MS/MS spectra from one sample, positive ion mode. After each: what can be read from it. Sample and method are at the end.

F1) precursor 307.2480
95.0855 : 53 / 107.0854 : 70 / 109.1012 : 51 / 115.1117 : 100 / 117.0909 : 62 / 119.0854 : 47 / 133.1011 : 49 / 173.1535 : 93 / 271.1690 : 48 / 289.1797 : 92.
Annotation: Ion C16H35O5+, likely [M+H]+ of C16H34O5; structure open. Likely class: Organooxygen compounds. Retention time: 544 s.
Assigned peaks: m/z 95.0855 C7H11+; m/z 107.0854 C8H11+; m/z 109.1012 C8H13+; m/z 115.1117 C7H15O+; m/z 117.0909 C6H13O2+; m/z 119.0854 C9H11+; m/z 173.1535 C10H21O2+
Structure candidates for C16H34O5 [M+H]+, most likely first: 0.09 CCCCOCC(C)OCC(C)OCC(C)OCC(C)O; 0.03 2-[2-[2-(2-butoxypropoxy)propoxy]propoxy]propan-1-ol, CCCCOC(C)COC(C)COC(C)COC(C)CO; 0.88 none of these

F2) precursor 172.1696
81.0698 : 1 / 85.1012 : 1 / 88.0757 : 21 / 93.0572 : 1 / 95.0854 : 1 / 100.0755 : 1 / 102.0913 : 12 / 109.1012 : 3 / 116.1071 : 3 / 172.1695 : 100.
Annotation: Ion C10H22NO+, likely [M+H]+ of C10H21NO; structure open. Retention time: 545 s.
Assigned peaks: m/z 81.0698 C6H9+ (C4H13NO lost); m/z 85.1012 C6H13+ (C4H9NO lost); m/z 88.0757 C4H10NO+ (C6H12 lost); m/z 95.0854 C7H11+ (C3H11NO lost); m/z 100.0755 C5H10NO+ (C5H12 lost); m/z 102.0913 C5H12NO+ (C5H10 lost); m/z 109.1012 C8H13+ (C2H9NO lost); m/z 116.1071 C6H14NO+ (C4H8 lost); m/z 172.1695 C10H22NO+ precursor
Structure candidates for C10H21NO [M+H]+, most likely first: 0.20 Decanamide, CCCCCCCCCC(N)=O; 0.80 none of these

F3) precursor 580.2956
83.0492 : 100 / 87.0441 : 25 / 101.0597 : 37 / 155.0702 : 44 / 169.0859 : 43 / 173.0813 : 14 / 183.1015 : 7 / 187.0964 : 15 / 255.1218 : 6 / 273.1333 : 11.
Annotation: Ion C26H46NO13+, likely [M+NH4]+ of C26H42O13; structure open. Likely class: Carboxylic acids and derivatives. Retention time: 550 s.
Assigned peaks: m/z 83.0492 C5H7O+; m/z 87.0441 C4H7O2+; m/z 101.0597 C5H9O2+; m/z 155.0702 C8H11O3+; m/z 169.0859 C9H13O3+; m/z 173.0813 C8H13O4+; m/z 183.1015 C10H15O3+; m/z 187.0964 C9H15O4+; m/z 255.1218 C13H19O5+; m/z 273.1333 C13H21O6+

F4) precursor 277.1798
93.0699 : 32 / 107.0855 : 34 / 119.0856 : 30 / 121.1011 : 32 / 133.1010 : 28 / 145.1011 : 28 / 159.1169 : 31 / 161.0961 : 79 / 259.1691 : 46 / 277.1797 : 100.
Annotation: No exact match. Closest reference: Walleminone, C=C1CC(O)C(O)C(C)C(=O)CC2C1CC2(C)C ([M+H-H2O]+ 235.1693), shifted by +42.0106 (+C2H2O). That gives C17H25O3+. The formula is firmer than the structure. Retention time: 561 s.
Assigned peaks: m/z 93.0699 C7H9+; m/z 107.0855 C8H11+; m/z 119.0856 C9H11+; m/z 145.1011 C11H13+; m/z 159.1169 C12H15+; m/z 161.0961 C11H13O+; m/z 259.1691 C17H23O2+ (H2O lost); m/z 277.1797 C17H25O3+ precursor

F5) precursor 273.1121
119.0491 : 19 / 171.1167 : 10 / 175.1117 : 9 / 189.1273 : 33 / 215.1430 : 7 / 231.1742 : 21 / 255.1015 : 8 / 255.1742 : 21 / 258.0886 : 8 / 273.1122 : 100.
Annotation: Ion formula C16H17O4+; adduct and structure open. Retention time: 563 s.
Assigned peaks: m/z 119.0491 C8H7O+; m/z 171.1167 C13H15+; m/z 175.1117 C12H15O+ (C4H2O3 lost); m/z 189.1273 C13H17O+ (C3O3 lost); m/z 255.1015 C16H15O3+ (H2O lost); m/z 258.0886 C15H14O4+•; m/z 273.1122 C16H17O4+ precursor

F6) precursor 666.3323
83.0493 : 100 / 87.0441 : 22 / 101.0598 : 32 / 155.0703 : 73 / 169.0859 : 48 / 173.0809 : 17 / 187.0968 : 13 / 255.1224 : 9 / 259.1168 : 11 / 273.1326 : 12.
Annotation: Ion C30H52NO15+, likely [M+NH4]+ of C30H48O15; structure open. Likely class: Carboxylic acids and derivatives. Retention time: 574 s.
Assigned peaks: m/z 83.0493 C5H7O+; m/z 87.0441 C4H7O2+; m/z 101.0598 C5H9O2+; m/z 155.0703 C8H11O3+; m/z 169.0859 C9H13O3+; m/z 173.0809 C8H13O4+; m/z 187.0968 C9H15O4+; m/z 255.1224 C13H19O5+; m/z 259.1168 C12H19O6+; m/z 273.1326 C13H21O6+

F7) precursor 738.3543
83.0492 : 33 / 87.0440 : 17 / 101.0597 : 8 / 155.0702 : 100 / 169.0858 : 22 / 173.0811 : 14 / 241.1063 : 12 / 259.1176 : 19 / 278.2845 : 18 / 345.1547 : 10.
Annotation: Ion C33H56NO17+, likely [M+NH4]+ of C33H52O17; structure open. Retention time: 577 s.
Assigned peaks: m/z 83.0492 C5H7O+; m/z 87.0440 C4H7O2+; m/z 101.0597 C5H9O2+; m/z 155.0702 C8H11O3+; m/z 169.0858 C9H13O3+; m/z 173.0811 C8H13O4+; m/z 241.1063 C12H17O5+; m/z 259.1176 C12H19O6+; m/z 278.2845 C19H36N+; m/z 345.1547 C16H25O8+

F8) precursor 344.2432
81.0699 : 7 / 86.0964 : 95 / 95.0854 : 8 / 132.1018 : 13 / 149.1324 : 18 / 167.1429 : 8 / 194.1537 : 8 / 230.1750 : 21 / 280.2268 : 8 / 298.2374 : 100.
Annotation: Ion C18H34NO5+, likely [M+H]+ of C18H33NO5; structure open. Likely class: Carboxylic acids and derivatives. Retention time: 578 s.
Assigned peaks: m/z 81.0699 C6H9+; m/z 86.0964 C5H12N+; m/z 95.0854 C7H11+; m/z 132.1018 C6H14NO2+; m/z 149.1324 C11H17+; m/z 167.1429 C11H19O+; m/z 194.1537 C12H20NO+; m/z 230.1750 C12H24NO3+; m/z 280.2268 C17H30NO2+ (CH2O2 + H2O lost); m/z 298.2374 C17H32NO3+ (CH2O2 lost)

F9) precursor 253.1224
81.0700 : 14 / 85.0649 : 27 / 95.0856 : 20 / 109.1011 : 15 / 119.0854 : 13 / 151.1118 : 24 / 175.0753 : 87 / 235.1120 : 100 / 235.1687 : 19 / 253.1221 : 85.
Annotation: Ion formula C17H17O2+; adduct and structure open. Retention time: 590 s.
Assigned peaks: m/z 81.0700 C6H9+; m/z 85.0649 C5H9O+; m/z 95.0856 C7H11+; m/z 119.0854 C9H11+; m/z 175.0753 C11H11O2+ (C6H6 lost); m/z 235.1120 C17H15O+ (H2O lost); m/z 253.1221 C17H17O2+ precursor

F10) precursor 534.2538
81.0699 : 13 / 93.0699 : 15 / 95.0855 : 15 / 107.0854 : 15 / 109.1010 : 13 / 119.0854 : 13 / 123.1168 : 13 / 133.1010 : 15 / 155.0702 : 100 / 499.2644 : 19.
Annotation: Ion C24H40NO12+, likely [M+NH4]+ of C24H36O12; structure open. Retention time: 591 s.
Assigned peaks: m/z 81.0699 C6H9+; m/z 93.0699 C7H9+; m/z 95.0855 C7H11+; m/z 107.0854 C8H11+; m/z 109.1010 C8H13+; m/z 119.0854 C9H11+; m/z 123.1168 C9H15+; m/z 155.0702 C8H11O3+
Structure candidates for C24H36O12 [M+NH4]+, most likely first: 0.37 CC1CC(=O)OC(C)CC(=O)OC(C)CC(=O)OC(C)CC(=O)OC(C)CC(=O)OC(C)CC(=O)O1; 0.63 none of these

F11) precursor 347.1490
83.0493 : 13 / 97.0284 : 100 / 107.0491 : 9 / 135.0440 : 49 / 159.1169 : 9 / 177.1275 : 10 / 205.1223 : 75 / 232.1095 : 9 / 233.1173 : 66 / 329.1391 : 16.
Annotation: Ion formula C19H23O6+; adduct and structure open. Retention time: 592 s.
Assigned peaks: m/z 83.0493 C5H7O+; m/z 97.0284 C5H5O2+; m/z 107.0491 C7H7O+; m/z 135.0440 C8H7O2+; m/z 159.1169 C12H15+; m/z 177.1275 C12H17O+; m/z 205.1223 C13H17O2+; m/z 233.1173 C14H17O3+; m/z 329.1391 C19H21O5+ (H2O lost)

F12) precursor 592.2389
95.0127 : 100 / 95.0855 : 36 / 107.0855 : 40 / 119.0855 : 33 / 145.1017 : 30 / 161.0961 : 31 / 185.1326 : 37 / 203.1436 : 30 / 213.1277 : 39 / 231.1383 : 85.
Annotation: Ion C29H38NO12+, likely [M+NH4]+ of C29H34O12; structure open. Likely class: Prenol lipids. Retention time: 596 s.
Assigned peaks: m/z 95.0127 C5H3O2+; m/z 95.0855 C7H11+; m/z 107.0855 C8H11+; m/z 119.0855 C9H11+; m/z 145.1017 C11H13+; m/z 161.0961 C11H13O+; m/z 185.1326 C14H17+; m/z 203.1436 C14H19O+; m/z 213.1277 C15H17O+; m/z 231.1383 C15H19O2+

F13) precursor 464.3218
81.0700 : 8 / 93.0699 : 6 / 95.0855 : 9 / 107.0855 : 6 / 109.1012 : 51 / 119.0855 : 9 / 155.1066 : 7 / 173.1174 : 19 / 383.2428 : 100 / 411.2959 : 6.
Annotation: Ion C23H46NO8+, likely [M+NH4]+ of C23H42O8; structure open. Retention time: 599 s.
Assigned peaks: m/z 81.0700 C6H9+; m/z 93.0699 C7H9+; m/z 95.0855 C7H11+; m/z 107.0855 C8H11+; m/z 109.1012 C8H13+; m/z 119.0855 C9H11+; m/z 155.1066 C9H15O2+; m/z 173.1174 C9H17O3+; m/z 383.2428 C21H35O6+ (C2H11NO2 lost); m/z 411.2959 C20H43O8+ (C3H3N lost)

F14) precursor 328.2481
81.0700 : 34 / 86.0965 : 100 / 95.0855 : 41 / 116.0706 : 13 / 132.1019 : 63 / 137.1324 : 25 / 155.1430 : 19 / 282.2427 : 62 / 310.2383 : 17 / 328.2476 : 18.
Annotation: Ion formula C18H34NO4+; adduct and structure open. Likely class: Carboxylic acids and derivatives. Retention time: 600 s.
Assigned peaks: m/z 81.0700 C6H9+; m/z 86.0965 C5H12N+; m/z 95.0855 C7H11+; m/z 116.0706 C5H10NO2+; m/z 132.1019 C6H14NO2+; m/z 137.1324 C10H17+; m/z 155.1430 C10H19O+; m/z 282.2427 C17H32NO2+ (CH2O2 lost); m/z 310.2383 C18H32NO3+ (H2O lost); m/z 328.2476 C18H34NO4+ precursor

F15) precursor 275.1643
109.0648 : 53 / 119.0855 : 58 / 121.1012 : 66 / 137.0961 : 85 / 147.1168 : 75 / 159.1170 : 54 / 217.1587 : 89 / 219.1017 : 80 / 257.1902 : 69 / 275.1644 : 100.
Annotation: Ion formula C17H23O3+; adduct and structure open. Retention time: 610 s.
Assigned peaks: m/z 109.0648 C7H9O+; m/z 119.0855 C9H11+; m/z 137.0961 C9H13O+; m/z 147.1168 C11H15+; m/z 159.1170 C12H15+; m/z 217.1587 C15H21O+ (C2H2O2 lost); m/z 219.1017 C13H15O3+ (C4H8 lost); m/z 275.1644 C17H23O3+ precursor

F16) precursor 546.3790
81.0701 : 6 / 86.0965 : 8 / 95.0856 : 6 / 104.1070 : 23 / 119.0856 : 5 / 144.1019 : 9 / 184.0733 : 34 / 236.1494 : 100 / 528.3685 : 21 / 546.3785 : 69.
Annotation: lyso-DGTS or lyso-DGTA betaine lipid; LDGTS 22:6; C32H51NO6; [M+H]+. The chain is known only by its carbons and double bonds. Retention time: 611 s.
Assigned peaks: m/z 81.0701 C6H9+; m/z 95.0856 C7H11+; m/z 119.0856 C9H11+; m/z 144.1019 C7H14NO2+; m/z 236.1494 C10H22NO5+; m/z 528.3685 C32H50NO5+ (H2O lost); m/z 546.3785 C32H52NO6+ precursor

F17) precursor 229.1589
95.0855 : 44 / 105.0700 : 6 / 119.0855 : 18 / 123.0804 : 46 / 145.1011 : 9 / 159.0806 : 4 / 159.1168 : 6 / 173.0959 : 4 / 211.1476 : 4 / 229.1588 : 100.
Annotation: Ion formula C16H21O+; adduct and structure open. Retention time: 615 s.
Assigned peaks: m/z 95.0855 C7H11+; m/z 105.0700 C8H9+; m/z 119.0855 C9H11+; m/z 145.1011 C11H13+ (C5H8O lost); m/z 159.0806 C11H11O+ (C5H10 lost); m/z 159.1168 C12H15+ (C4H6O lost); m/z 173.0959 C12H13O+ (C4H8 lost); m/z 211.1476 C16H19+ (H2O lost); m/z 229.1588 C16H21O+ precursor

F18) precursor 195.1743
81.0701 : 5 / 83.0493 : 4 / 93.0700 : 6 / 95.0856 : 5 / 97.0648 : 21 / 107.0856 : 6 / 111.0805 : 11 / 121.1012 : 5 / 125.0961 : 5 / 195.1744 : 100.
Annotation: Ion C13H23O+, likely [M+H]+ of C13H22O; structure open. Retention time: 628 s.
Assigned peaks: m/z 81.0701 C6H9+; m/z 83.0493 C5H7O+; m/z 93.0700 C7H9+; m/z 95.0856 C7H11+; m/z 97.0648 C6H9O+ (C7H14 lost); m/z 107.0856 C8H11+ (C5H12O lost); m/z 111.0805 C7H11O+ (C6H12 lost); m/z 125.0961 C8H13O+ (C5H10 lost); m/z 195.1744 C13H23O+ precursor
Structure candidates for C13H22O [M+H]+, most likely first: 0.14 3-octylcyclopent-2-en-1-one, CCCCCCCCC1=CC(=O)CC1; 0.07 3-heptylcyclohex-2-en-1-one, CCCCCCCC1=CC(=O)CCC1; 0.05 2-octylcyclopent-2-en-1-one, CCCCCCCCC1=CCCC1=O; 0.03 4-heptylcyclohex-3-en-1-one, CCCCCCCC1=CCC(=O)CC1; 0.71 none of these

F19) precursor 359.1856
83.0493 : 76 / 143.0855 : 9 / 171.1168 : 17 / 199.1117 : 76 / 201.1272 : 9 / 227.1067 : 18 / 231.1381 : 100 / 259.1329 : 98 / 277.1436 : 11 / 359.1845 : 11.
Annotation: Ion formula C21H27O5+; adduct and structure open. Retention time: 630 s.
Assigned peaks: m/z 83.0493 C5H7O+; m/z 143.0855 C11H11+; m/z 171.1168 C13H15+; m/z 199.1117 C14H15O+; m/z 201.1272 C14H17O+; m/z 227.1067 C15H15O2+; m/z 231.1381 C15H19O2+; m/z 259.1329 C16H19O3+; m/z 277.1436 C16H21O4+ (C5H6O lost); m/z 359.1845 C21H27O5+ precursor

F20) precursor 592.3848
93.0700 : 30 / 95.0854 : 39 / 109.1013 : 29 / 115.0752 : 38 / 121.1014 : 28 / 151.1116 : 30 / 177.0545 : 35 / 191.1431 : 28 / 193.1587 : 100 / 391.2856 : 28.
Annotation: Ion formula C33H54NO8+; adduct and structure open. Retention time: 632 s.
Assigned peaks: m/z 93.0700 C7H9+; m/z 95.0854 C7H11+; m/z 109.1013 C8H13+; m/z 115.0752 C6H11O2+; m/z 151.1116 C10H15O+; m/z 177.0545 C10H9O3+; m/z 191.1431 C13H19O+; m/z 193.1587 C13H21O+

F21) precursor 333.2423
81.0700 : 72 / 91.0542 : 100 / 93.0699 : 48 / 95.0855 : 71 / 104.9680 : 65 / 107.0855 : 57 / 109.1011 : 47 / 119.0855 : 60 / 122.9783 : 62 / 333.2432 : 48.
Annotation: Ion formula C21H33O3+; adduct and structure open. Retention time: 635 s.
Assigned peaks: m/z 81.0700 C6H9+; m/z 91.0542 C7H7+; m/z 93.0699 C7H9+; m/z 95.0855 C7H11+; m/z 107.0855 C8H11+; m/z 109.1011 C8H13+; m/z 119.0855 C9H11+; m/z 333.2432 C21H33O3+ precursor

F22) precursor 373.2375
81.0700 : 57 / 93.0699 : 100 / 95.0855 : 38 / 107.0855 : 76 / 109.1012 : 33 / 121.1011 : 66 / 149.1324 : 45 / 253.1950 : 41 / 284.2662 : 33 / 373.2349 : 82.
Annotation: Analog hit: 7-ethenyl-1,4a,7-trimethyl-6-oxo-2,3,4,8,8a,9,10,10a-octahydrophenanthrene-1-carboxylic acid | C=CC1(C)CC2CCC3C(C)(C(=O)O)CCCC3(C)C2=CC1=O | [M+H]+ | delta +56.0262 | +C3H4O. Formula C23H32O4, [M+H]+. The formula is firmer than the structure. Retention time: 637 s.
Assigned peaks: m/z 81.0700 C6H9+; m/z 93.0699 C7H9+; m/z 95.0855 C7H11+; m/z 107.0855 C8H11+; m/z 109.1012 C8H13+; m/z 149.1324 C11H17+; m/z 253.1950 C19H25+; m/z 373.2349 C23H33O4+ precursor

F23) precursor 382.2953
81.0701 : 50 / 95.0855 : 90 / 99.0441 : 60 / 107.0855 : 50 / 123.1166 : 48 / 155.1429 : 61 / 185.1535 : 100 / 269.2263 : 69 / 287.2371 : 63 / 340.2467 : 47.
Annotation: Ion C22H40NO4+, likely [M+NH4]+ of C22H36O4; structure open. Retention time: 639 s.
Assigned peaks: m/z 81.0701 C6H9+; m/z 95.0855 C7H11+; m/z 99.0441 C5H7O2+; m/z 107.0855 C8H11+; m/z 123.1166 C9H15+; m/z 155.1429 C10H19O+; m/z 185.1535 C11H21O2+; m/z 269.2263 C20H29+; m/z 287.2371 C20H31O+ (C2H9NO3 lost)

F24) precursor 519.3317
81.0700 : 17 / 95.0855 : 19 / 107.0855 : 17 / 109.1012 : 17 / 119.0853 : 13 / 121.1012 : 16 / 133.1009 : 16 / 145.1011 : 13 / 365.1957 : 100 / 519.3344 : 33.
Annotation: Ion formula C30H47O7+; adduct and structure open. Retention time: 641 s.
Assigned peaks: m/z 81.0700 C6H9+; m/z 95.0855 C7H11+; m/z 107.0855 C8H11+; m/z 109.1012 C8H13+; m/z 119.0853 C9H11+; m/z 145.1011 C11H13+; m/z 365.1957 C20H29O6+; m/z 519.3344 C30H47O7+ precursor

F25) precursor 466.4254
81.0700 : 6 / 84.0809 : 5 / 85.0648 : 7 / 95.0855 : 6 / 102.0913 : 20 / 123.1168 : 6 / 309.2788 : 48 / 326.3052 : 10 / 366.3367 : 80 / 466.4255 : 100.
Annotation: Ion formula C29H56NO3+; adduct and structure open. Likely class: Fatty Acyls. Retention time: 644 s.
Assigned peaks: m/z 81.0700 C6H9+; m/z 84.0809 C5H10N+; m/z 85.0648 C5H9O+; m/z 95.0855 C7H11+; m/z 102.0913 C5H12NO+; m/z 123.1168 C9H15+; m/z 309.2788 C20H37O2+; m/z 326.3052 C20H40NO2+; m/z 366.3367 C23H44NO2+; m/z 466.4255 C29H56NO3+ precursor

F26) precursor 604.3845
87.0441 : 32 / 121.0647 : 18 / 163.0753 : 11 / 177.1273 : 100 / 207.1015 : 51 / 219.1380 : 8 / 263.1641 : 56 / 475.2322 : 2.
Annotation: Ion formula C34H54NO8+; adduct and structure open. Likely class: Benzene and substituted derivatives. Retention time: 647 s.
Assigned peaks: m/z 87.0441 C4H7O2+; m/z 121.0647 C8H9O+; m/z 163.0753 C10H11O2+; m/z 177.1273 C12H17O+; m/z 207.1015 C12H15O3+; m/z 219.1380 C14H19O2+; m/z 263.1641 C16H23O3+

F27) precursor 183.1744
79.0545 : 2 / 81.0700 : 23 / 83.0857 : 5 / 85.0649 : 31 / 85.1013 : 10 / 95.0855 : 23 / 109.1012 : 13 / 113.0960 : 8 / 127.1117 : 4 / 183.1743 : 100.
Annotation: Ion C12H23O+, likely [M+H]+ of C12H22O; structure open. Retention time: 648 s.
Assigned peaks: m/z 79.0545 C6H7+; m/z 81.0700 C6H9+; m/z 83.0857 C6H11+; m/z 85.0649 C5H9O+ (C7H14 lost); m/z 85.1013 C6H13+ (C6H10O lost); m/z 95.0855 C7H11+ (C5H12O lost); m/z 109.1012 C8H13+ (C4H10O lost); m/z 113.0960 C7H13O+ (C5H10 lost); m/z 127.1117 C8H15O+ (C4H8 lost); m/z 183.1743 C12H23O+ precursor
Structure candidates for C12H22O [M+H]+, most likely first: 0.18 2-methylundec-2-en-4-one, CCCCCCCC(=O)C=C(C)C; 0.04 3-methylundec-2-en-4-one, CC=C(C)C(=O)CCCCCCC; 0.78 none of these

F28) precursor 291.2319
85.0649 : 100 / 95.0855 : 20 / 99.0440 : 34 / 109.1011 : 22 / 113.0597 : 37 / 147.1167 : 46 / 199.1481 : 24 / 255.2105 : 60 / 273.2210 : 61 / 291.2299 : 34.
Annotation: Ion formula C19H31O2+; adduct and structure open. Retention time: 648 s.
Assigned peaks: m/z 85.0649 C5H9O+; m/z 95.0855 C7H11+; m/z 99.0440 C5H7O2+; m/z 109.1011 C8H13+; m/z 113.0597 C6H9O2+; m/z 147.1167 C11H15+; m/z 255.2105 C19H27+ (2 H2O lost); m/z 273.2210 C19H29O+ (H2O lost); m/z 291.2299 C19H31O2+ precursor

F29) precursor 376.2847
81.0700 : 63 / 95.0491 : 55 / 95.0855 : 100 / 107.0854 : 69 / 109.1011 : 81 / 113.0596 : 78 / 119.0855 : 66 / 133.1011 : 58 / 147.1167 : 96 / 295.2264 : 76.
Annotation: Ion formula C23H38NO3+; adduct and structure open. Retention time: 648 s.
Assigned peaks: m/z 81.0700 C6H9+; m/z 95.0491 C6H7O+; m/z 95.0855 C7H11+; m/z 107.0854 C8H11+; m/z 109.1011 C8H13+; m/z 113.0596 C6H9O2+; m/z 119.0855 C9H11+; m/z 147.1167 C11H15+; m/z 295.2264 C18H31O3+ (C5H7N lost)

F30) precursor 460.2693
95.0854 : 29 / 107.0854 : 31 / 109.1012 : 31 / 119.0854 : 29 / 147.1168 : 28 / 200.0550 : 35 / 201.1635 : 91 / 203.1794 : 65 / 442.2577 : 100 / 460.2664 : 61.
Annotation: Unassigned. Retention time: 650 s.

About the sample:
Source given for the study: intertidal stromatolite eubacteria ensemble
Instrument: Q Exactive
Site: S5
Setting: stromatolite barrage pool
Material: pool water (dissolved organic matter)
Method: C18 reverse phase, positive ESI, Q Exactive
Extract: methanol (100%)
Project: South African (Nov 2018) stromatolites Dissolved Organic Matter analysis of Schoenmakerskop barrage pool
